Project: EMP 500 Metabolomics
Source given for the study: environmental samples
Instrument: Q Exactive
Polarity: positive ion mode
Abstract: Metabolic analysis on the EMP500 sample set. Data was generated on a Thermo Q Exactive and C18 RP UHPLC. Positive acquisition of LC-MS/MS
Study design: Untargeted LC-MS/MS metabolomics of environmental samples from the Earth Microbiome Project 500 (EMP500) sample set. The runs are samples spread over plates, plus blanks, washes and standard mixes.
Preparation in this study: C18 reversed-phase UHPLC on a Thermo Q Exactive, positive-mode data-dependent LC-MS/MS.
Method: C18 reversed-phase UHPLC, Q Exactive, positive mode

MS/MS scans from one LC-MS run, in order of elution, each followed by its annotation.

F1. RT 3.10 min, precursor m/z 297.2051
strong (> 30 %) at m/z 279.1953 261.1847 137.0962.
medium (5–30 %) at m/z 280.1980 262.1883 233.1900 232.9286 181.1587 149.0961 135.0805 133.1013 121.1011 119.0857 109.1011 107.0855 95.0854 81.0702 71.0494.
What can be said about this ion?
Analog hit: FA 18:2;O3 | [M+H-H2O]+ | delta -14.0157 | -CH2. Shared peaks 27, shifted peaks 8. Ion formula C17H29O4+. The formula is firmer than the structure.
Fragment ions: 81.0702: C6H9+; 95.0854: C7H11+; 107.0855: C8H11+ loss of C9H18O4; 109.1011: C8H13+ loss of C9H16O4; 119.0857: C9H11+ loss of C8H18O4; 121.1011: C9H13+ loss of C8H16O4; 133.1013: C10H13+ loss of C7H16O4; 135.0805: C9H11O+ loss of C8H18O3; 137.0962: C9H13O+ loss of C8H16O3; 149.0961: C10H13O+ loss of C7H16O3; 261.1847: C17H25O2+ loss of 2 H2O; 279.1953: C17H27O3+ loss of H2O

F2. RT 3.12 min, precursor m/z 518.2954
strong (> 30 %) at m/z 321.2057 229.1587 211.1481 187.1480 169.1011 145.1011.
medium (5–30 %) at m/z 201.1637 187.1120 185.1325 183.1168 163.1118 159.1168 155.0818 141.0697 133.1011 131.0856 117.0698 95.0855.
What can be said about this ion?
Ion C25H44NO10+, likely [M+NH4]+ of C25H40O10; structure open. Estimated probability 0.94.
Fragment ions: 95.0855: C7H11+; 117.0698: C9H9+; 131.0856: C10H11+; 133.1011: C10H13+; 141.0697: C11H9+; 145.1011: C11H13+; 159.1168: C12H15+; 163.1118: C11H15O+; 169.1011: C13H13+; 183.1168: C14H15+; 185.1325: C14H17+; 187.1120: C13H15O+; 187.1480: C14H19+; 201.1637: C15H21+; 211.1481: C16H19+; 229.1587: C16H21O+; 321.2057: C19H29O4+ loss of C6H15NO6

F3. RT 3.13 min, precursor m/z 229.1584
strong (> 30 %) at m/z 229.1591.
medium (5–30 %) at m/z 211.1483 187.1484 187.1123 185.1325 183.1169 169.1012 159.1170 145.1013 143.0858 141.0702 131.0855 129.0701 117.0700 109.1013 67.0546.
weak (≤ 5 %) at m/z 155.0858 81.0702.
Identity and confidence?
The ion is C16H21O+. Estimated probability 1.00. May be an in-source fragment of F2.
Fragment ions: 67.0546: C5H7+ loss of C11H14O; 81.0702: C6H9+ loss of C10H12O; 109.1013: C8H13+ loss of C8H8O; 117.0700: C9H9+ loss of C7H12O; 129.0701: C10H9+ loss of C6H12O; 131.0855: C10H11+ loss of C6H10O; 141.0702: C11H9+ loss of C5H12O; 143.0858: C11H11+ loss of C5H10O; 145.1013: C11H13+ loss of C5H8O; 155.0858: C12H11+ loss of C4H10O; 159.1170: C12H15+ loss of C4H6O; 169.1012: C13H13+ loss of C3H8O; 183.1169: C14H15+ loss of C2H6O; 185.1325: C14H17+ loss of C2H4O; 187.1123: C13H15O+ loss of C3H6; 187.1484: C14H19+ loss of C2H2O; 211.1483: C16H19+ loss of H2O; 229.1591: precursor

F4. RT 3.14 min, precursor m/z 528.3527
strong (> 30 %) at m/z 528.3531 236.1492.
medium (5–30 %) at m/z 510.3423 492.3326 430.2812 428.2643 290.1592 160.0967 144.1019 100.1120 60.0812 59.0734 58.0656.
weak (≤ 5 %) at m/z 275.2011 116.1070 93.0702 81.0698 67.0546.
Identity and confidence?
Ion C28H50NO8+, likely [M+H]+ of C28H49NO8; structure open. Estimated probability 0.77.
Fragment ions: 58.0656: C3H8N+; 60.0812: C3H10N+; 67.0546: C5H7+; 81.0698: C6H9+; 93.0702: C7H9+; 100.1120: C6H14N+; 116.1070: C6H14NO+; 144.1019: C7H14NO2+; 160.0967: C7H14NO3+; 236.1492: C10H22NO5+; 275.2011: C18H27O2+; 290.1592: C13H24NO6+; 428.2643: C22H38NO7+ loss of C6H12O; 430.2812: C22H40NO7+ loss of C6H10O; 492.3326: C28H46NO6+ loss of 2 H2O; 510.3423: C28H48NO7+ loss of H2O; 528.3531: precursor

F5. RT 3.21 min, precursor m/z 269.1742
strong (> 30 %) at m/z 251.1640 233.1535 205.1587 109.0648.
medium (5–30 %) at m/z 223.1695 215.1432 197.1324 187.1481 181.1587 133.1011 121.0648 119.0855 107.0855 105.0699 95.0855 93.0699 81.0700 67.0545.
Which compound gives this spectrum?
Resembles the [M+H-H2O]+ spectrum of FA 18:2;O3 (m/z 311.2217); the precursor differs by -C3H6. (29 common, 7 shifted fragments) That gives C15H25O4+. The formula is firmer than the structure.
Fragment ions: 67.0545: C5H7+; 81.0700: C6H9+ loss of C9H16O4; 93.0699: C7H9+ loss of C8H16O4; 95.0855: C7H11+ loss of C8H14O4; 105.0699: C8H9+ loss of C7H16O4; 107.0855: C8H11+ loss of C7H14O4; 109.0648: C7H9O+ loss of C8H16O3; 119.0855: C9H11+ loss of C6H14O4; 121.0648: C8H9O+ loss of C7H16O3; 133.1011: C10H13+ loss of C5H12O4; 187.1481: C14H19+ loss of CH6O4; 197.1324: C15H17+ loss of H8O4; 215.1432: C15H19O+ loss of 3 H2O; 233.1535: C15H21O2+ loss of 2 H2O; 251.1640: C15H23O3+ loss of H2O

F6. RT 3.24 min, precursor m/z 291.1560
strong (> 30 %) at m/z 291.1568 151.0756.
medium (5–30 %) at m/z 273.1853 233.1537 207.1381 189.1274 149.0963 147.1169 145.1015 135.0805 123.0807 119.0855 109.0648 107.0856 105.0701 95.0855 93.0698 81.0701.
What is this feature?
The ion is C15H24NaO4+. Another ion of the same compound would help confirm this. Estimated probability 0.95.
Fragment ions: 81.0701: C6H9+; 93.0698: C7H9+ loss of C8H15NaO4; 95.0855: C7H11+ loss of C8H13NaO4; 105.0701: C8H9+ loss of C7H15NaO4; 107.0856: C8H11+ loss of C7H13NaO4; 109.0648: C7H9O+ loss of C8H15NaO3; 119.0855: C9H11+ loss of C6H13NaO4; 123.0807: C8H11O+ loss of C7H13NaO3; 135.0805: C9H11O+ loss of C6H13NaO3; 145.1015: C11H13+ loss of C4H11NaO4; 147.1169: C11H15+ loss of C4H9NaO4; 149.0963: C10H13O+ loss of C5H11NaO3; 151.0756: C9H11O2+ loss of C6H13NaO2; 189.1274: C13H17O+ loss of C2H7NaO3; 207.1381: C13H19O2+ loss of C2H5NaO2; 233.1537: C15H21O2+ loss of H3NaO2; 291.1568: precursor

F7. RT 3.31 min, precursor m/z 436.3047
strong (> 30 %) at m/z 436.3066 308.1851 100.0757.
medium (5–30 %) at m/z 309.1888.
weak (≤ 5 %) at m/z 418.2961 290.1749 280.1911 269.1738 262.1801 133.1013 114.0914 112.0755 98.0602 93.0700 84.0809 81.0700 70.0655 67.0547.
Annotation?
Ion formula probably C25H42NO5+. Estimated probability 0.86.
Fragment ions: 67.0547: C5H7+; 81.0700: C6H9+; 84.0809: C5H10N+; 100.0757: C5H10NO+; 112.0755: C6H10NO+; 133.1013: C10H13+; 269.1738: C15H25O4+ loss of C10H17NO; 280.1911: C16H26NO3+ loss of C9H16O2; 290.1749: C17H24NO3+ loss of C8H18O2; 308.1851: C17H26NO4+ loss of C8H16O; 436.3066: precursor

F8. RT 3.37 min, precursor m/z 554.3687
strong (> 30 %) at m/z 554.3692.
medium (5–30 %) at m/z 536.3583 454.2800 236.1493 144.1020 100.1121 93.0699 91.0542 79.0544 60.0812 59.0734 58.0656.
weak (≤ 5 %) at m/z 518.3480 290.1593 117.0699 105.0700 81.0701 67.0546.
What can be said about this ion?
Ion formula probably C30H52NO8+. Estimated probability 0.79.
Fragment ions: 58.0656: C3H8N+; 60.0812: C3H10N+; 67.0546: C5H7+; 79.0544: C6H7+; 81.0701: C6H9+; 91.0542: C7H7+; 93.0699: C7H9+; 100.1121: C6H14N+; 105.0700: C8H9+; 117.0699: C9H9+; 144.1020: C7H14NO2+; 236.1493: C10H22NO5+; 290.1593: C13H24NO6+; 454.2800: C24H40NO7+ loss of C6H12O; 518.3480: C30H48NO6+ loss of 2 H2O; 536.3583: C30H50NO7+ loss of H2O; 554.3692: precursor
